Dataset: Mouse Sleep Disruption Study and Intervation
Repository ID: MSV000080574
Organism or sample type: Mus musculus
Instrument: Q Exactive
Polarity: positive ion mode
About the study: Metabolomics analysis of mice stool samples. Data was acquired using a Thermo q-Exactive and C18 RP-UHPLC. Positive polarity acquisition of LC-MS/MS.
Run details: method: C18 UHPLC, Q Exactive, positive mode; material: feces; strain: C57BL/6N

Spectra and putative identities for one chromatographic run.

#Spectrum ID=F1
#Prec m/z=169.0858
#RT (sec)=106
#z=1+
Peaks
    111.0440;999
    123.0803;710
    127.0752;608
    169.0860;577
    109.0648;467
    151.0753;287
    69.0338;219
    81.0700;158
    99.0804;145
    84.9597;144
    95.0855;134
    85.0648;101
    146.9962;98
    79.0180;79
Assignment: Composition C9H13O3+; not identified further.
Chance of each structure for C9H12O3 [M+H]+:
  3-methyl-2-(3-oxobutyl)-2H-furan-5-one, CC(=O)CCC1OC(=O)C=C1C (0.18)
  Epoxyoxophorone, CC1(C)CC(=O)C2OC2(C)C1=O (0.04)
  2-(3-oxobutyl)cyclopentane-1,3-dione, CC(=O)CCC1C(=O)CCC1=O (0.03)
  CC(=O)CCC1=C(C)COC1=O (in silico) (0.03)
  none of these (0.72)
Peak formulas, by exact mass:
  69.0338 = C4H5O+
  79.0180 = C5H3O+ loss of C4H10O2
  81.0700 = C6H9+ loss of C3H4O3
  85.0648 = C5H9O+ loss of C4H4O2
  95.0855 = C7H11+ loss of C2H2O3
  99.0804 = C6H11O+ loss of C3H2O2
  109.0648 = C7H9O+ loss of C2H4O2
  111.0440 = C6H7O2+ loss of C3H6O
  123.0803 = C8H11O+ loss of CH2O2
  127.0752 = C7H11O2+ loss of C2H2O
  151.0753 = C9H11O2+ loss of H2O
  169.0860 = C9H13O3+ (precursor)

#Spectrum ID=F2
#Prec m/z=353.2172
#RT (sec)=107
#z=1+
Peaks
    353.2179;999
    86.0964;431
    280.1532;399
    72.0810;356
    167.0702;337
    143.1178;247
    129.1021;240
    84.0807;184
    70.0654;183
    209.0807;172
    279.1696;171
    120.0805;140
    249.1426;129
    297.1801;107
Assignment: Level 4: C17H28N4O4 | [M+H]+.
Peak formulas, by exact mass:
  70.0654 = C4H8N+
  72.0810 = C4H10N+
  84.0807 = C5H10N+
  86.0964 = C5H12N+
  120.0805 = C8H10N+
  129.1021 = C6H13N2O+
  143.1178 = C7H15N2O+
  167.0702 = C9H11O3+
  209.0807 = C11H13O4+
  279.1696 = C15H23N2O3+ loss of C2H6N2O
  280.1532 = C15H22NO4+ loss of C2H7N3
  297.1801 = C15H25N2O4+ loss of C2H4N2
  353.2179 = C17H29N4O4+ (precursor)

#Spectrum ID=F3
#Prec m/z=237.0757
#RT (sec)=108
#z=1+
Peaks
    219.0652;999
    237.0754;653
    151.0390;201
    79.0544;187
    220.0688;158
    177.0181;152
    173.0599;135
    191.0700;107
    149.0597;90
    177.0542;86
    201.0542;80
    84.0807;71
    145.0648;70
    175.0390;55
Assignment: Composition C12H13O5+; not identified further.
Peak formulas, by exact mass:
  79.0544 = C6H7+
  145.0648 = C10H9O+ loss of C2H4O4
  149.0597 = C9H9O2+ loss of C3H4O3
  151.0390 = C8H7O3+ loss of C4H6O2
  173.0599 = C11H9O2+ loss of CH2O2 + H2O
  175.0390 = C10H7O3+ loss of C2H6O2
  177.0181 = C9H5O4+ loss of C3H8O
  177.0542 = C10H9O3+ loss of C2H4O2
  191.0700 = C11H11O3+ loss of CH2O2
  201.0542 = C12H9O3+ loss of 2 H2O
  219.0652 = C12H11O4+ loss of H2O
  237.0754 = C12H13O5+ (precursor)

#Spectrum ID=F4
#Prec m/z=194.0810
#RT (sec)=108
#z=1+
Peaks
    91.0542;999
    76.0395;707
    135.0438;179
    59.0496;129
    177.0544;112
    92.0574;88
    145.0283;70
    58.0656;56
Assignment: [M+H]+ of C10H11NO3: Phenylacetylglycine, O=C(O)CNC(=O)Cc1ccccc1. Class: Carboxylic acids and derivatives.
Chance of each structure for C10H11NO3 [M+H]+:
  Phenylacetylglycine, O=C(O)CNC(=O)Cc1ccccc1 (0.91)
  none of these (0.09)
Peak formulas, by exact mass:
  58.0656 = C3H8N+
  59.0496 = C3H7O+
  76.0395 = C2H6NO2+
  91.0542 = C7H7+ benzyl/tropylium
  135.0438 = C8H7O2+ loss of C2H5NO
  145.0283 = C9H5O2+ loss of CH7NO
  177.0544 = C10H9O3+ loss of NH3

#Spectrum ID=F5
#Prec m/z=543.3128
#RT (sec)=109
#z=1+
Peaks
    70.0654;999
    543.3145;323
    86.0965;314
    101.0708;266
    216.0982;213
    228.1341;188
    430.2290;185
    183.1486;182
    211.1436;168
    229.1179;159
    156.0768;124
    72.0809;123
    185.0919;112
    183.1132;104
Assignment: Ion C24H43N6O8+, likely [M+H]+ of C24H42N6O8; structure open.
Peak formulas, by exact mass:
  70.0654 = C4H8N+
  72.0809 = C4H10N+
  86.0965 = C5H12N+
  101.0708 = C4H9N2O+
  156.0768 = C6H10N3O2+
  183.1132 = C9H15N2O2+
  183.1486 = C10H19N2O+
  185.0919 = C8H13N2O3+
  211.1436 = C11H19N2O2+
  216.0982 = C8H14N3O4+
  228.1341 = C10H18N3O3+
  229.1179 = C10H17N2O4+
  430.2290 = C18H32N5O7+
  543.3145 = C24H43N6O8+ (precursor)

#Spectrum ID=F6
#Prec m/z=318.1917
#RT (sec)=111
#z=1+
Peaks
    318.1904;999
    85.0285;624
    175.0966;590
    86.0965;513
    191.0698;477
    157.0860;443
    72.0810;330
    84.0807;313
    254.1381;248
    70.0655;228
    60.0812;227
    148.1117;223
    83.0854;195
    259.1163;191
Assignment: CAR 8:1;O2, C15H27NO6, [M+H]+; acylcarnitine by its class-specific fragments. The places of the oxygens and of any double bond are not determined.
Peak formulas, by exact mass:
  60.0812 = C3H10N+
  70.0655 = C4H8N+
  72.0810 = C4H10N+
  83.0854 = C6H11+
  84.0807 = C5H10N+
  85.0285 = C4H5O2+
  86.0965 = C5H12N+
  148.1117 = C10H14N+
  157.0860 = C8H13O3+
  175.0966 = C8H15O4+
  254.1381 = C13H20NO4+ loss of C2H8O2
  259.1163 = C12H19O6+ loss of C3H9N
  318.1904 = C15H28NO6+ (precursor)

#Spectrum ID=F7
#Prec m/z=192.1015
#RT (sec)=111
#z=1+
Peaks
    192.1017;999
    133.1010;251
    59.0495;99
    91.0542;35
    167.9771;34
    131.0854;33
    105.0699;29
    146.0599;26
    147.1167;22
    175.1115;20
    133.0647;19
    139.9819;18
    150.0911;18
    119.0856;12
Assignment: Composition C11H14NO2+; not identified further.
Peak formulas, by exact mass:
  59.0495 = C3H7O+
  91.0542 = C7H7+
  105.0699 = C8H9+ loss of C3H5NO2
  119.0856 = C9H11+ loss of C2H3NO2
  131.0854 = C10H11+ loss of CH3NO2
  133.0647 = C9H9O+ loss of C2H5NO
  133.1010 = C10H13+ loss of CHNO2
  146.0599 = C9H8NO+ loss of C2H6O
  150.0911 = C9H12NO+ loss of C2H2O
  192.1017 = C11H14NO2+ (precursor)

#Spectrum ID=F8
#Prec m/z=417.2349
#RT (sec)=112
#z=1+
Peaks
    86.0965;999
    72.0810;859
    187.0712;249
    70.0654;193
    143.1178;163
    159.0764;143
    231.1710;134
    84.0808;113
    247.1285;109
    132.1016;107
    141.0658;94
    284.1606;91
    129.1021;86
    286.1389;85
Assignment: Ion C18H33N4O7+, likely [M+H]+ of C18H32N4O7; structure open.
Peak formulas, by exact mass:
  70.0654 = C4H8N+
  72.0810 = C4H10N+
  84.0808 = C5H10N+
  86.0965 = C5H12N+
  129.1021 = C6H13N2O+
  132.1016 = C6H14NO2+
  141.0658 = C6H9N2O2+
  143.1178 = C7H15N2O+
  159.0764 = C6H11N2O3+
  187.0712 = C7H11N2O4+
  231.1710 = C11H23N2O3+
  247.1285 = C10H19N2O5+
  284.1606 = C13H22N3O4+
  286.1389 = C12H20N3O5+

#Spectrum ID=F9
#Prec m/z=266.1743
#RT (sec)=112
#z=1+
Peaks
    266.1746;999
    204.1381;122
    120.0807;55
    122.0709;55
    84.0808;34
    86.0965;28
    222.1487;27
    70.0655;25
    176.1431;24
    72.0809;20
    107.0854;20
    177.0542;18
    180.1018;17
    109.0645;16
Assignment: Composition C15H24NO3+; not identified further.
Peak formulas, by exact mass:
  70.0655 = C4H8N+
  72.0809 = C4H10N+
  84.0808 = C5H10N+
  86.0965 = C5H12N+
  107.0854 = C8H11+
  109.0645 = C7H9O+
  120.0807 = C8H10N+
  176.1431 = C12H18N+ loss of C3H6O3
  180.1018 = C10H14NO2+ loss of C5H10O
  204.1381 = C13H18NO+ loss of C2H6O2
  222.1487 = C13H20NO2+ loss of C2H4O
  266.1746 = C15H24NO3+ (precursor)

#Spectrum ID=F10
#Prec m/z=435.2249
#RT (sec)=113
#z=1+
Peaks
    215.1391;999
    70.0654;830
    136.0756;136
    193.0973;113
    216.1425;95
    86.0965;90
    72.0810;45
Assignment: Ion C21H31N4O6+, likely [M+H]+ of C21H30N4O6; structure open.
Chance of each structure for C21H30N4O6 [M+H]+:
  CC(C)C(NC(=O)C1CCCN1C(=O)C(Cc1ccc(O)cc1)NC(=O)CN)C(=O)O (in silico) (0.21)
  none of these (0.79)
Peak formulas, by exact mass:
  70.0654 = C4H8N+
  72.0810 = C4H10N+
  86.0965 = C5H12N+
  136.0756 = C8H10NO+
  193.0973 = C10H13N2O2+
  215.1391 = C10H19N2O3+

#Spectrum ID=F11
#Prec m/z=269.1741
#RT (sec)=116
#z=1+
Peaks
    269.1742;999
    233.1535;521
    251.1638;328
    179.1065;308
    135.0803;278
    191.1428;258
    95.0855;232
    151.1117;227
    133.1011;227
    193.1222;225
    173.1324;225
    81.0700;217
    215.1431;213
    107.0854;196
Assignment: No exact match. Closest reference: alprostadil, CCCCCC(O)C=CC1C(O)CC(=O)C1CCCCCCC(=O)O ([M+H-H2O]+ 337.2373), shifted by -68.0626 (-C5H8). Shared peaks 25, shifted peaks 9. Ion formula C15H25O4+. Treat the relationship as a lead only.
Peak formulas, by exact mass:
  81.0700 = C6H9+
  95.0855 = C7H11+
  107.0854 = C8H11+
  133.1011 = C10H13+
  135.0803 = C9H11O+
  173.1324 = C13H17+ loss of C2H8O4
  191.1428 = C13H19O+ loss of C2H6O3
  193.1222 = C12H17O2+ loss of C3H8O2
  215.1431 = C15H19O+ loss of 3 H2O
  233.1535 = C15H21O2+ loss of 2 H2O
  251.1638 = C15H23O3+ loss of H2O
  269.1742 = C15H25O4+ (precursor)

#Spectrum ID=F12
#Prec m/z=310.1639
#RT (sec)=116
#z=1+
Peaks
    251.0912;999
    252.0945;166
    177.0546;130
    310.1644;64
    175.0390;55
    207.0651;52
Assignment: C16H24NO5, seen as [M]+. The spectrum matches Sinapine, COc1cc(C=CC(=O)OCC[N+](C)(C)C)cc(OC)c1O (MSI level 2).
Peak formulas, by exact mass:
  207.0651 = C11H11O4+
  251.0912 = C13H15O5+ loss of C3H9N
  310.1644 = C16H24NO5+ (precursor)

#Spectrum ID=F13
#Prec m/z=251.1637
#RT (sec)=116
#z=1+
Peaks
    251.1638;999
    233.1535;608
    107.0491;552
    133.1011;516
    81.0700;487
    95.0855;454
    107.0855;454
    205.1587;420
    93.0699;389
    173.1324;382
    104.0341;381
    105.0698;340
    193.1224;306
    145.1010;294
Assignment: Composition C15H23O3+; not identified further.
Peak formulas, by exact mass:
  81.0700 = C6H9+
  93.0699 = C7H9+
  95.0855 = C7H11+
  105.0698 = C8H9+
  107.0491 = C7H7O+
  107.0855 = C8H11+
  133.1011 = C10H13+
  145.1010 = C11H13+
  173.1324 = C13H17+ loss of C2H6O3
  193.1224 = C12H17O2+ loss of C3H6O
  205.1587 = C14H21O+ loss of CH2O2
  233.1535 = C15H21O2+ loss of H2O
  251.1638 = C15H23O3+ (precursor)

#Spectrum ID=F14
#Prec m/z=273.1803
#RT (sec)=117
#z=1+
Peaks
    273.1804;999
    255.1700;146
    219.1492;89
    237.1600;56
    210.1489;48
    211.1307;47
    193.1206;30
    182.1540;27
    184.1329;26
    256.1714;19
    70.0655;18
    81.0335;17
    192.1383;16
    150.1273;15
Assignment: Ion C13H25N2O4+, likely [M+H]+ of C13H24N2O4; structure open.
Peak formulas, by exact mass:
  70.0655 = C4H8N+
  81.0335 = C5H5O+
  150.1273 = C10H16N+
  182.1540 = C11H20NO+ loss of C2H5NO3
  184.1329 = C10H18NO2+ loss of C3H7NO2
  192.1383 = C12H18NO+ loss of CH7NO3
  210.1489 = C12H20NO2+ loss of CH5NO2
  219.1492 = C13H19N2O+ loss of 3 H2O
  237.1600 = C13H21N2O2+ loss of 2 H2O
  255.1700 = C13H23N2O3+ loss of H2O
  273.1804 = C13H25N2O4+ (precursor)

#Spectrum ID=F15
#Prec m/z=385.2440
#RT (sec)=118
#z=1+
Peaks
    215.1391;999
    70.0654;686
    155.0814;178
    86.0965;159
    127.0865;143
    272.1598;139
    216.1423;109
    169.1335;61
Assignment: Ion C18H33N4O5+, likely [M+H]+ of C18H32N4O5; structure open.
Chance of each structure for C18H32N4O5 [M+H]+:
  CC(C)CC(N)C(=O)NCC(=O)N1CCCC1C(=O)NC(C(=O)O)C(C)C (in silico) (0.11)
  CCC(C)C(N)C(=O)NCC(=O)N1CCCC1C(=O)NC(C(=O)O)C(C)C (in silico) (0.09)
  none of these (0.80)
Peak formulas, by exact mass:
  70.0654 = C4H8N+
  86.0965 = C5H12N+
  127.0865 = C6H11N2O+
  155.0814 = C7H11N2O2+
  169.1335 = C9H17N2O+
  215.1391 = C10H19N2O3+
  272.1598 = C12H22N3O4+

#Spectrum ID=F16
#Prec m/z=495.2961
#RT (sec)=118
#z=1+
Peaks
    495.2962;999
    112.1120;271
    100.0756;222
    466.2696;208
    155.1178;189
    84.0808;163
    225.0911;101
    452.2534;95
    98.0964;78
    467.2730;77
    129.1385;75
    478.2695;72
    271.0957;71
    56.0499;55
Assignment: Ion C28H39N4O4+, likely [M+H]+ of C28H38N4O4; structure open.
Chance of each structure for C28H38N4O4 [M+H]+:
  O=C1CC2NCCCNCCCCN(CCCN1)C(=O)CCc1ccc(O)c(c1)Oc1ccc2cc1 (in silico) (0.18)
  none of these (0.82)
Peak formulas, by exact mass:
  56.0499 = C3H6N+
  84.0808 = C5H10N+
  98.0964 = C6H12N+
  100.0756 = C5H10NO+
  112.1120 = C7H14N+
  129.1385 = C7H17N2+
  155.1178 = C8H15N2O+
  225.0911 = C15H13O2+
  271.0957 = C16H15O4+
  452.2534 = C26H34N3O4+ loss of C2H5N
  466.2696 = C27H36N3O4+ loss of CH3N
  478.2695 = C28H36N3O4+ loss of NH3
  495.2962 = C28H39N4O4+ (precursor)

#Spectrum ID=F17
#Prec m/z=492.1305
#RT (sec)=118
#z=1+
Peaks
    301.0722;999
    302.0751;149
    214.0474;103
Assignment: No confident match or formula.

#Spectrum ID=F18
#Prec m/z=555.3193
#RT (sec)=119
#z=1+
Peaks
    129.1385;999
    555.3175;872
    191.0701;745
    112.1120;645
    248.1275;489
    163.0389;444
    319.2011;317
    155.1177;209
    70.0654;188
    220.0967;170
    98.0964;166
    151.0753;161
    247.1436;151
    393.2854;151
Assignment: Ion C30H43N4O6+, likely [M+H]+ of C30H42N4O6; structure open.
Peak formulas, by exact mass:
  70.0654 = C4H8N+
  98.0964 = C6H12N+
  112.1120 = C7H14N+
  129.1385 = C7H17N2+
  151.0753 = C9H11O2+
  155.1177 = C8H15N2O+
  163.0389 = C9H7O3+
  191.0701 = C11H11O3+
  220.0967 = C12H14NO3+
  247.1436 = C14H19N2O2+
  248.1275 = C14H18NO3+
  319.2011 = C18H27N2O3+
  393.2854 = C21H37N4O3+
  555.3175 = C30H43N4O6+ (precursor)

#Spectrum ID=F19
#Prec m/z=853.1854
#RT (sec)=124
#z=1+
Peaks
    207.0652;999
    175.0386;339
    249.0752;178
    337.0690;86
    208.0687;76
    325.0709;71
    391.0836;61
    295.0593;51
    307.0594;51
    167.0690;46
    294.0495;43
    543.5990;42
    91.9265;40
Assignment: Unassigned.

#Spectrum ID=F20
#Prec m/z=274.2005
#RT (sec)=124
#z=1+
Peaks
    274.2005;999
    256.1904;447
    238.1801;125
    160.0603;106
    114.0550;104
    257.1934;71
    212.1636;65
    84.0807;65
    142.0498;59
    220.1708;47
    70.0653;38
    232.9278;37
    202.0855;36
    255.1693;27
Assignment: Ion C14H28NO4+, likely [M+H]+ of C14H27NO4; structure open.
Peak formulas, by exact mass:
  70.0653 = C4H8N+
  84.0807 = C5H10N+
  114.0550 = C5H8NO2+
  142.0498 = C6H8NO3+
  160.0603 = C6H10NO4+
  212.1636 = C12H22NO2+ loss of C2H6O2
  238.1801 = C14H24NO2+ loss of 2 H2O
  256.1904 = C14H26NO3+ loss of H2O
  274.2005 = C14H28NO4+ (precursor)
